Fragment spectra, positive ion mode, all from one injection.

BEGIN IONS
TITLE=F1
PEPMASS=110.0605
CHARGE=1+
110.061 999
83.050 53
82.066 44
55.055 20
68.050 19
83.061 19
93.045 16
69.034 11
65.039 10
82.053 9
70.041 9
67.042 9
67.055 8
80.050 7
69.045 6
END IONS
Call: The ion is C6H8NO+. Confidence 0.95. Elutes at 21.3 min.
Peak formulas, by exact mass: 55.055 C4H7+ loss of C2HNO; 65.039 C5H5+ loss of CH3NO; 67.055 C5H7+ loss of HNCO; 68.050 C4H6N+ loss of C2H2O; 69.034 C4H5O+ loss of C2H3N; 80.050 C5H6N+ loss of CH2O; 82.066 C5H8N+ loss of CO; 83.050 C5H7O+ loss of HCN; 110.061 precursor

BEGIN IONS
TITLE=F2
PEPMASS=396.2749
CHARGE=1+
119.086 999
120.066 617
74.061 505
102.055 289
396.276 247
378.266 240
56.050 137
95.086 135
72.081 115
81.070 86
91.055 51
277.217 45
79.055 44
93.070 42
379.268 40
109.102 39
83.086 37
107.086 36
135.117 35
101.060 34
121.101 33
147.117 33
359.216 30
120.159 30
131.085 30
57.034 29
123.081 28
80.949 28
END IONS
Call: Ion C22H38NO5+, likely [M+H]+ of C22H37NO5; structure open. Class: Carboxylic acids and derivatives. Confidence 0.78. Elutes at 21.5 min.
Peak formulas, by exact mass: 56.050 C3H6N+; 72.081 C4H10N+; 74.061 C3H8NO+; 79.055 C6H7+; 81.070 C6H9+; 91.055 C7H7+; 93.070 C7H9+; 95.086 C7H11+; 102.055 C4H8NO2+; 119.086 C9H11+; 120.066 C4H10NO3+; 277.217 C18H29O2+; 378.266 C22H36NO4+ loss of H2O; 396.276 precursor

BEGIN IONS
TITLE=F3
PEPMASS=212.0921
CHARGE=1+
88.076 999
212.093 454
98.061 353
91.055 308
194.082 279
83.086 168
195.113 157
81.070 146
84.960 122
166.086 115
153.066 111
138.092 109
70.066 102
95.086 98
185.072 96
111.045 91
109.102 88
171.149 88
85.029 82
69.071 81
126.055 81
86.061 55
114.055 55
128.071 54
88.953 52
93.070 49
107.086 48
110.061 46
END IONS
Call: The ion is C10H14NO4+. Confidence 0.99. Elutes at 21.0 min.
Peak formulas, by exact mass: 69.071 C5H9+; 70.066 C4H8N+; 81.070 C6H9+; 83.086 C6H11+; 85.029 C4H5O2+; 86.061 C4H8NO+; 88.076 C4H10NO+; 91.055 C7H7+; 93.070 C7H9+; 95.086 C7H11+; 98.061 C5H8NO+; 107.086 C8H11+; 109.102 C8H13+; 110.061 C6H8NO+; 111.045 C6H7O2+; 114.055 C5H8NO2+ loss of C5H6O2; 126.055 C6H8NO2+ loss of C4H6O2; 128.071 C6H10NO2+ loss of C4H4O2; 138.092 C8H12NO+ loss of C2H2O3; 166.086 C9H12NO2+ loss of CH2O2; 194.082 C10H12NO3+ loss of H2O; 212.093 precursor

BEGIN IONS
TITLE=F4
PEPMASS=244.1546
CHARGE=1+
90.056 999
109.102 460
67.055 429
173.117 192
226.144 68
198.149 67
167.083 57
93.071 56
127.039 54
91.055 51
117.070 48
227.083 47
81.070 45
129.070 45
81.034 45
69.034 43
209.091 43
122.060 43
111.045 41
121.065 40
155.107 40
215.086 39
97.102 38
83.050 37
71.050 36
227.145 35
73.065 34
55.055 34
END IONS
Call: The ion is C12H22NO4+. Class: Carboxylic acids and derivatives. Confidence 1.00. Elutes at 20.8 min.
Peak formulas, by exact mass: 67.055 C5H7+; 69.034 C4H5O+; 81.034 C5H5O+; 81.070 C6H9+; 90.056 C3H8NO2+; 91.055 C7H7+; 93.071 C7H9+; 109.102 C8H13+; 111.045 C6H7O2+; 117.070 C9H9+; 122.060 C7H8NO+; 127.039 C6H7O3+; 129.070 C10H9+; 173.117 C9H17O3+ loss of C3H5NO; 198.149 C11H20NO2+ loss of CH2O2

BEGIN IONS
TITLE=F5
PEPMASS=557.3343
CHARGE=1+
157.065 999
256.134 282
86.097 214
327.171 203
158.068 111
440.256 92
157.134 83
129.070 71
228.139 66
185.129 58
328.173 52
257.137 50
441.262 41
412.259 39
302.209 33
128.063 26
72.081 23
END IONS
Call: Ion C30H45N4O6+, likely [M+H]+ of C30H44N4O6; structure open. Class: Carboxylic acids and derivatives. Confidence 0.95. Elutes at 21.0 min.
Structure candidates for C30H44N4O6 [M+H]+, most likely first: Turnagainolide B, CCC(C)C1NC(=O)C(C)NC(=O)C(C(C)C)NC(=O)CC(C=Cc2ccccc2)OC(=O)C(C(C)C)NC1=O (0.30); CCC(C)C(NC(=O)C(C)NC(=O)C(NC(=O)C=CC=Cc1ccccc1)C(C)C)C(=O)NC(C(=O)O)C(C)C (in silico) (0.08); something else (0.62)
Peak formulas, by exact mass: 86.097 C5H12N+; 129.070 C10H9+; 157.065 C11H9O+; 157.134 C8H17N2O+; 185.129 C9H17N2O2+; 228.139 C15H18NO+; 256.134 C16H18NO2+; 327.171 C19H23N2O3+; 440.256 C25H34N3O4+

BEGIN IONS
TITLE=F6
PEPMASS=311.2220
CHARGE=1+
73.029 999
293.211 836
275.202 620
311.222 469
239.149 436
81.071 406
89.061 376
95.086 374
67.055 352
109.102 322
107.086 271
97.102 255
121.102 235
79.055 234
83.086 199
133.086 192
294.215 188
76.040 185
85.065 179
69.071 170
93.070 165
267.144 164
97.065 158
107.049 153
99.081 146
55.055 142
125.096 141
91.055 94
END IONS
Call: The ion is C18H31O4+. Confidence 1.00. Elutes at 21.0 min.
Peak formulas, by exact mass: 55.055 C4H7+; 67.055 C5H7+; 69.071 C5H9+; 73.029 C3H5O2+; 79.055 C6H7+; 81.071 C6H9+; 83.086 C6H11+; 85.065 C5H9O+; 91.055 C7H7+; 93.070 C7H9+; 95.086 C7H11+; 97.065 C6H9O+; 97.102 C7H13+; 99.081 C6H11O+; 107.049 C7H7O+; 107.086 C8H11+; 109.102 C8H13+; 121.102 C9H13+; 125.096 C8H13O+; 275.202 C18H27O2+ loss of 2 H2O; 311.222 precursor

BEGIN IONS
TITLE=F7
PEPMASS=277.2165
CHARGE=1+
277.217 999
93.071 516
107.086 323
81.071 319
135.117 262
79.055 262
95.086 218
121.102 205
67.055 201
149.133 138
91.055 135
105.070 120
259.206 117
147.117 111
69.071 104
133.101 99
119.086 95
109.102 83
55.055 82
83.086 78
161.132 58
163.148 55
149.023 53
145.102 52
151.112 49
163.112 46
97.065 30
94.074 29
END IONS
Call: The ion is C18H29O2+. Confidence 1.00. Elutes at 21.1 min.
Peak formulas, by exact mass: 55.055 C4H7+; 67.055 C5H7+; 69.071 C5H9+; 79.055 C6H7+; 81.071 C6H9+; 83.086 C6H11+; 91.055 C7H7+; 93.071 C7H9+; 95.086 C7H11+; 97.065 C6H9O+; 105.070 C8H9+; 107.086 C8H11+; 109.102 C8H13+; 119.086 C9H11+; 121.102 C9H13+; 133.101 C10H13+; 135.117 C10H15+; 145.102 C11H13+; 147.117 C11H15+; 149.133 C11H17+; 151.112 C10H15O+; 161.132 C12H17+; 163.112 C11H15O+; 163.148 C12H19+; 259.206 C18H27O+ loss of H2O; 277.217 precursor

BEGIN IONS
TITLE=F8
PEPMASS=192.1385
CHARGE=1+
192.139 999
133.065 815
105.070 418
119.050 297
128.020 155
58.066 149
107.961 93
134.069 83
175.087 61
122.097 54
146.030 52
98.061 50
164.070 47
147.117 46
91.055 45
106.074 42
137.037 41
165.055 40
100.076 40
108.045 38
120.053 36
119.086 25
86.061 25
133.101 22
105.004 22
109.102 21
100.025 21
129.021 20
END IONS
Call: The ion is C12H18NO+. Confidence 0.99. Elutes at 20.8 min.
Peak formulas, by exact mass: 58.066 C3H8N+; 91.055 C7H7+; 98.061 C5H8NO+ loss of C7H10; 100.076 C5H10NO+ loss of C7H8; 105.070 C8H9+ loss of C4H9NO; 108.045 C6H6NO+ loss of C6H12; 119.050 C8H7O+ loss of C4H11N; 122.097 C8H12N+ loss of C4H6O; 133.065 C9H9O+ loss of C3H9N; 147.117 C11H15+ loss of CH3NO; 192.139 precursor

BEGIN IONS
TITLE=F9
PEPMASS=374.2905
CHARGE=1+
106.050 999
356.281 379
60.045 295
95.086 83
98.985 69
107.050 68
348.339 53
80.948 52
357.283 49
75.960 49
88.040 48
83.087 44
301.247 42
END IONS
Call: Ion C20H40NO5+, likely [M+H]+ of C20H39NO5; structure open. Class: Carboxylic acids and derivatives. Confidence 0.98. Elutes at 20.9 min.
Structure candidates for C20H39NO5 [M+H]+, most likely first: CCCCCCCCCCCCCCC(O)CC(=O)NC(CO)C(=O)O (in silico) (0.09); something else (0.91)
Peak formulas, by exact mass: 60.045 C2H6NO+; 83.087 C6H11+; 88.040 C3H6NO2+; 95.086 C7H11+; 106.050 C3H8NO3+; 107.050 C7H7O+; 356.281 C20H38NO4+ loss of H2O

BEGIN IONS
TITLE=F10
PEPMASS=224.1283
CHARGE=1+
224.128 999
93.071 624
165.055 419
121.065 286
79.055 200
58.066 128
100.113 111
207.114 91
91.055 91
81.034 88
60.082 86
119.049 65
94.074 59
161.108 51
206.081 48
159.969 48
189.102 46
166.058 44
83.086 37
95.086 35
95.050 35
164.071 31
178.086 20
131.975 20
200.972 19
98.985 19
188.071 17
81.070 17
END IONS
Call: The ion is C12H18NO3+. Confidence 1.00. Elutes at 20.8 min.
Structure candidates for C12H18NO3 [M]+, most likely first: tyrosine betaine, C[N+](C)(C)C(Cc1ccc(O)cc1)C(=O)O (0.10); C[N+](C)(C)CC(OC(=O)O)c1ccccc1 (in silico) (0.05); something else (0.85)
Peak formulas, by exact mass: 58.066 C3H8N+; 60.082 C3H10N+; 79.055 C6H7+; 81.034 C5H5O+; 83.086 C6H11+; 91.055 C7H7+; 93.071 C7H9+; 95.050 C6H7O+; 95.086 C7H11+; 100.113 C6H14N+; 119.049 C8H7O+; 121.065 C8H9O+; 164.071 C9H10NO2+ loss of C3H8O; 165.055 C9H9O3+ loss of C3H9N; 224.128 precursor

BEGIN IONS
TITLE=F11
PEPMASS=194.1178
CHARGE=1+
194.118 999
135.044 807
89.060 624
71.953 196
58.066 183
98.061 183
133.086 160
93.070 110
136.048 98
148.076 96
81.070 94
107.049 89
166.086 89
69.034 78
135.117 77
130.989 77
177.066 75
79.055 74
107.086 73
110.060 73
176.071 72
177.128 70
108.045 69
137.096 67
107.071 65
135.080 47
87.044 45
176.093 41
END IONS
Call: The ion is C11H16NO2+. Confidence 0.99. Elutes at 21.6 min.
Peak formulas, by exact mass: 58.066 C3H8N+; 69.034 C4H5O+; 79.055 C6H7+; 81.070 C6H9+; 87.044 C4H7O2+; 93.070 C7H9+; 98.061 C5H8NO+ loss of C6H8O; 107.049 C7H7O+ loss of C4H9NO; 107.086 C8H11+ loss of C3H5NO2; 108.045 C6H6NO+ loss of C5H10O; 110.060 C6H8NO+ loss of C5H8O; 135.044 C8H7O2+ loss of C3H9N; 135.080 C9H11O+ loss of C2H5NO; 135.117 C10H15+ loss of CHNO2; 137.096 C9H13O+ loss of C2H3NO; 148.076 C9H10NO+ loss of C2H6O; 166.086 C9H12NO2+ loss of C2H4; 194.118 precursor

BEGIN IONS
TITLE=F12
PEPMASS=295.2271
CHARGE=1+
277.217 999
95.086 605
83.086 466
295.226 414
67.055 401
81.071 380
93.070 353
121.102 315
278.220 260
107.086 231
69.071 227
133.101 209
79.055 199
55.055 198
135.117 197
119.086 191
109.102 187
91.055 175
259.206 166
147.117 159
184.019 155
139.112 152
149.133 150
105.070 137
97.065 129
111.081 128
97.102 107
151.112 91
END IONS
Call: The ion is C18H31O3+. Confidence 1.00. Elutes at 21.1 min.
Peak formulas, by exact mass: 55.055 C4H7+; 67.055 C5H7+; 69.071 C5H9+; 79.055 C6H7+; 81.071 C6H9+; 83.086 C6H11+; 91.055 C7H7+; 93.070 C7H9+; 95.086 C7H11+; 97.065 C6H9O+; 97.102 C7H13+; 105.070 C8H9+; 107.086 C8H11+; 109.102 C8H13+; 111.081 C7H11O+; 119.086 C9H11+; 121.102 C9H13+; 133.101 C10H13+; 135.117 C10H15+; 139.112 C9H15O+; 147.117 C11H15+; 149.133 C11H17+; 151.112 C10H15O+; 277.217 C18H29O2+ loss of H2O; 295.226 precursor

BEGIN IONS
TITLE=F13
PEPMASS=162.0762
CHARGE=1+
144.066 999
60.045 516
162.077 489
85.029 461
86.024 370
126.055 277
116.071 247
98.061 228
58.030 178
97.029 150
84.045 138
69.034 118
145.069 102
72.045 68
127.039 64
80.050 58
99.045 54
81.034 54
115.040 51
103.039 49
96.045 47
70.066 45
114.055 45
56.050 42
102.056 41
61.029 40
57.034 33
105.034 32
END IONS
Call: The ion is C6H12NO4+. Confidence 1.00. Elutes at 21.6 min.
Structure candidates, most likely first: 2-amino-3,4,5,6-tetrahydroxyhexanal, NC(C=O)C(O)C(O)C(O)CO as [M+H-H2O]+ (0.11); Glucosamine, NC1C(O)OC(CO)C(O)C1O as [M+H-H2O]+ (0.05); 3-amino-2,3-dideoxy-scyllo-inosose, NC1CC(=O)C(O)C(O)C1O as [M+H]+ (0.03); something else (0.81)
Peak formulas, by exact mass: 56.050 C3H6N+; 58.030 C2H4NO+; 60.045 C2H6NO+; 61.029 C2H5O2+; 69.034 C4H5O+ loss of C2H7NO3; 70.066 C4H8N+ loss of C2H4O4; 72.045 C3H6NO+ loss of C3H6O3; 80.050 C5H6N+ loss of CH6O4; 81.034 C5H5O+ loss of CH7NO3; 84.045 C4H6NO+ loss of C2H6O3; 85.029 C4H5O2+ loss of C2H7NO2; 86.024 C3H4NO2+ loss of C3H8O2; 96.045 C5H6NO+ loss of CH6O3; 97.029 C5H5O2+ loss of CH7NO2; 98.061 C5H8NO+ loss of CH2O2 + H2O; 99.045 C5H7O2+ loss of CH5NO2; 102.056 C4H8NO2+ loss of C2H4O2; 103.039 C4H7O3+ loss of C2H5NO; 114.055 C5H8NO2+ loss of CH4O2; 115.040 C5H7O3+ loss of CH5NO; 116.071 C5H10NO2+ loss of CH2O2; 126.055 C6H8NO2+ loss of 2 H2O; 127.039 C6H7O3+ loss of H2O + NH3; 144.066 C6H10NO3+ loss of H2O; 162.077 precursor

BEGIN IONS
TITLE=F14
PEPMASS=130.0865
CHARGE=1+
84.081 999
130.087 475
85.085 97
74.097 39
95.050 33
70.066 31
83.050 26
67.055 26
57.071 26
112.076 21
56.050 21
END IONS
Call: Ion C6H12NO2+, likely [M+H]+ of C6H11NO2; structure open. Confidence 0.91. Elutes at 20.9 min.
Peak formulas, by exact mass: 84.081 C5H10N+ loss of CH2O2; 130.087 precursor

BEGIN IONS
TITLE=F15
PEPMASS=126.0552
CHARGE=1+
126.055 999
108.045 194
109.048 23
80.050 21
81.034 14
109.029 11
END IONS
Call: Ion C6H8NO2+, likely [M+H]+ of C6H7NO2; structure open. Confidence 0.99. Elutes at 21.0 min.
Structure candidates for C6H7NO2 [M+H]+, most likely first: 4-iminocyclohexa-1,5-diene-1,3-diol, N=C1C=CC(O)=CC1O (0.12); 4-Aminocatechol, Nc1ccc(O)c(O)c1 (0.11); 2-aminobenzene-1,3-diol, Nc1c(O)cccc1O (0.07); 3-aminobenzene-1,2-diol, Nc1cccc(O)c1O (0.05); aminohydroquinone, Nc1cc(O)ccc1O (0.04); something else (0.61)
Peak formulas, by exact mass: 80.050 C5H6N+ loss of CH2O2; 81.034 C5H5O+ loss of CH3NO; 108.045 C6H6NO+ loss of H2O; 109.029 C6H5O2+ loss of NH3; 126.055 precursor

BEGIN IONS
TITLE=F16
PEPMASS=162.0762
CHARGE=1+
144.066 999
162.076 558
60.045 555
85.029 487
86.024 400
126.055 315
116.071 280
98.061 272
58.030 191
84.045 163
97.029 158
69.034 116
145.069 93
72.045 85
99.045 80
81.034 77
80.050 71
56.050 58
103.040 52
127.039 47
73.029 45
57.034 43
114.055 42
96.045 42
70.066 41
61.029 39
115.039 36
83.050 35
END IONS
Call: The ion is C6H12NO4+. Confidence 1.00. Elutes at 20.8 min.
Structure candidates, most likely first: 2-amino-3,4,5,6-tetrahydroxyhexanal, NC(C=O)C(O)C(O)C(O)CO as [M+H-H2O]+ (0.11); Glucosamine, NC1C(O)OC(CO)C(O)C1O as [M+H-H2O]+ (0.05); 3-amino-2,3-dideoxy-scyllo-inosose, NC1CC(=O)C(O)C(O)C1O as [M+H]+ (0.03); something else (0.81)
Peak formulas, by exact mass: 56.050 C3H6N+; 57.034 C3H5O+; 58.030 C2H4NO+; 60.045 C2H6NO+; 69.034 C4H5O+ loss of C2H7NO3; 70.066 C4H8N+ loss of C2H4O4; 72.045 C3H6NO+ loss of C3H6O3; 73.029 C3H5O2+ loss of C3H7NO2; 80.050 C5H6N+ loss of CH6O4; 81.034 C5H5O+ loss of CH7NO3; 84.045 C4H6NO+ loss of C2H6O3; 85.029 C4H5O2+ loss of C2H7NO2; 86.024 C3H4NO2+ loss of C3H8O2; 96.045 C5H6NO+ loss of CH6O3; 97.029 C5H5O2+ loss of CH7NO2; 98.061 C5H8NO+ loss of CH2O2 + H2O; 99.045 C5H7O2+ loss of CH5NO2; 103.040 C4H7O3+ loss of C2H5NO; 114.055 C5H8NO2+ loss of CH4O2; 116.071 C5H10NO2+ loss of CH2O2; 126.055 C6H8NO2+ loss of 2 H2O; 127.039 C6H7O3+ loss of H2O + NH3; 144.066 C6H10NO3+ loss of H2O; 162.076 precursor

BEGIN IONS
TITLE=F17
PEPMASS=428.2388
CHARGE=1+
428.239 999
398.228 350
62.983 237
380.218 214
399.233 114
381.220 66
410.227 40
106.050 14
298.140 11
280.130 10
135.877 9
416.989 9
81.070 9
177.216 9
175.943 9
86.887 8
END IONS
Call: Not annotated. Elutes at 21.0 min.

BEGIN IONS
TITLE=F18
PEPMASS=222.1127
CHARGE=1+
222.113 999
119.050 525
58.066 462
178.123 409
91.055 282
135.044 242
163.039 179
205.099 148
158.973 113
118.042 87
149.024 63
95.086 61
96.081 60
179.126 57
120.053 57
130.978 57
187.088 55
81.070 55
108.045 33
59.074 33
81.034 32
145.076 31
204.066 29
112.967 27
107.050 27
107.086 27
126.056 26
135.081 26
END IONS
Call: The ion is C12H16NO3+. Confidence 1.00. Elutes at 21.5 min.
Peak formulas, by exact mass: 58.066 C3H8N+; 81.034 C5H5O+; 81.070 C6H9+; 91.055 C7H7+; 95.086 C7H11+; 96.081 C6H10N+; 107.050 C7H7O+; 107.086 C8H11+; 108.045 C6H6NO+; 118.042 C8H6O+•; 119.050 C8H7O+; 126.056 C6H8NO2+ loss of C6H8O; 135.044 C8H7O2+ loss of C4H9NO; 135.081 C9H11O+ loss of C3H5NO2; 149.024 C8H5O3+ loss of C4H11N; 163.039 C9H7O3+ loss of C3H9N; 178.123 C11H16NO+ loss of CO2; 222.113 precursor

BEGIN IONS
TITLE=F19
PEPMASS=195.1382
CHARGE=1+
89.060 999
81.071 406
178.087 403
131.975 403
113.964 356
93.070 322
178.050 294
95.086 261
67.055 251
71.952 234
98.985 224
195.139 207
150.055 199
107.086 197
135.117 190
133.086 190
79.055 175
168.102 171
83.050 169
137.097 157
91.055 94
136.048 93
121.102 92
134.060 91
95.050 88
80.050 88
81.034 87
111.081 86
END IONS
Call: The ion is C12H19O2+. Confidence 1.00. Elutes at 21.5 min.
Peak formulas, by exact mass: 67.055 C5H7+; 79.055 C6H7+; 81.034 C5H5O+; 81.071 C6H9+; 83.050 C5H7O+; 91.055 C7H7+; 93.070 C7H9+; 95.050 C6H7O+; 95.086 C7H11+; 107.086 C8H11+ loss of C4H8O2; 111.081 C7H11O+ loss of C5H8O; 121.102 C9H13+ loss of C3H6O2; 135.117 C10H15+ loss of C2H4O2; 137.097 C9H13O+ loss of C3H6O; 195.139 precursor

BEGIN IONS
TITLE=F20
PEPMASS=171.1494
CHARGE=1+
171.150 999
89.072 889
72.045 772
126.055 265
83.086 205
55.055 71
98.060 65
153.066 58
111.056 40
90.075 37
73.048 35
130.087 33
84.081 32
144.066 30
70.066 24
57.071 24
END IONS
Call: Ion C9H19N2O+, likely [M+H]+ of C9H18N2O; structure open. Confidence 0.95. Elutes at 21.6 min.
Structure candidates for C9H18N2O [M+H]+, most likely first: 3-Cyclohexyl-1,1-dimethylurea, CN(C)C(=O)NC1CCCCC1 (0.20); something else (0.80)
Peak formulas, by exact mass: 55.055 C4H7+; 72.045 C3H6NO+ loss of C6H13N; 83.086 C6H11+ loss of C3H8N2O; 89.072 C3H9N2O+ loss of C6H10; 98.060 C5H8NO+ loss of C4H11N; 171.150 precursor

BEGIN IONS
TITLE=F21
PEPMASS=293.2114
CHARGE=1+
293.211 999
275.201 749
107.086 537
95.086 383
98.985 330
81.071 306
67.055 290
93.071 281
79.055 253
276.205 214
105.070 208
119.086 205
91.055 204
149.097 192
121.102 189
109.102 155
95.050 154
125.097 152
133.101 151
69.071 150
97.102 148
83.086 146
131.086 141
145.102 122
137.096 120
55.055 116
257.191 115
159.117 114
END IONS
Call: The ion is C18H29O3+. Class: Fatty Acyls. Confidence 1.00. Elutes at 21.1 min.
Peak formulas, by exact mass: 55.055 C4H7+; 67.055 C5H7+; 69.071 C5H9+; 79.055 C6H7+; 81.071 C6H9+; 83.086 C6H11+; 91.055 C7H7+; 93.071 C7H9+; 95.050 C6H7O+; 95.086 C7H11+; 97.102 C7H13+; 105.070 C8H9+; 107.086 C8H11+; 109.102 C8H13+; 119.086 C9H11+; 121.102 C9H13+; 125.097 C8H13O+; 131.086 C10H11+; 133.101 C10H13+; 137.096 C9H13O+; 145.102 C11H13+; 149.097 C10H13O+; 159.117 C12H15+; 257.191 C18H25O+ loss of 2 H2O; 275.201 C18H27O2+ loss of H2O; 293.211 precursor

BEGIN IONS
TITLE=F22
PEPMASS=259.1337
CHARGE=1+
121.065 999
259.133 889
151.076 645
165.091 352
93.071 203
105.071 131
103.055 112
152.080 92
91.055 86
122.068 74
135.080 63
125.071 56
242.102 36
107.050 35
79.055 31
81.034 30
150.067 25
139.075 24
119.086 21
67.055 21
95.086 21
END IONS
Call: Ion C16H19O3+, likely [M+H]+ of C16H18O3; structure open. Class: Stilbenes. Confidence 0.99. Elutes at 21.1 min.
Peak formulas, by exact mass: 91.055 C7H7+; 93.071 C7H9+; 103.055 C8H7+; 105.071 C8H9+; 121.065 C8H9O+; 135.080 C9H11O+; 151.076 C9H11O2+; 165.091 C10H13O2+ loss of C6H6O; 259.133 precursor

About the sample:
Species: Cyrtopodium glutiniferum
Mass spectrometer: Q Exactive Plus
Study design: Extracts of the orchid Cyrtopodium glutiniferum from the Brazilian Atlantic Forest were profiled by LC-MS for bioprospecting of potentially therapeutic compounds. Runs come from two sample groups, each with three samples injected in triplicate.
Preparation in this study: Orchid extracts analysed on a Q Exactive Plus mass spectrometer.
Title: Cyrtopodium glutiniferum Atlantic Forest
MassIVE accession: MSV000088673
